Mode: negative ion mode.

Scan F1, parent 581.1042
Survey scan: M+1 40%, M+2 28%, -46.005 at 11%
89.0413  42 C4H6FO-
226.9102  7
282.9963  11
287.7511  8
340.9827  100
342.9616  15
358.9962  9
398.9711  16
415.0036  22
431.0332  47
449.0406  12 C17H15BrFN6O3- loss of C3H8N4O2
490.9981  58 C17H11BrFN7O5-•
521.0830  90 C18H19BrFN10O3- loss of C2H4O2
-> Formula only (level 4): ion C20H23BrFN10O5-; adduct uncertain. RT 3.0 min.

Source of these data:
Sample origin: Homo sapiens
MS platform: Thermo Scientific Q Exactive Orbitrap
Study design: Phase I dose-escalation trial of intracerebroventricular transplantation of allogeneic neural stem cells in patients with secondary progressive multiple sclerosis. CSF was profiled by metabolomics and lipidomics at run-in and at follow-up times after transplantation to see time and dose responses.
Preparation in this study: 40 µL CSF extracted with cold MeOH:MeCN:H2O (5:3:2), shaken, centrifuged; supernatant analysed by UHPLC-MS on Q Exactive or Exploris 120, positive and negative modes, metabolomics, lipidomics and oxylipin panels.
Run details: time: 1 month after transplantation; clinical group: secondary progressive multiple sclerosis; treatment: intracerebroventricular transplantation of allogeneic neural stem cells; method: lipidomics negative mode; material: cerebrospinal fluid
Study: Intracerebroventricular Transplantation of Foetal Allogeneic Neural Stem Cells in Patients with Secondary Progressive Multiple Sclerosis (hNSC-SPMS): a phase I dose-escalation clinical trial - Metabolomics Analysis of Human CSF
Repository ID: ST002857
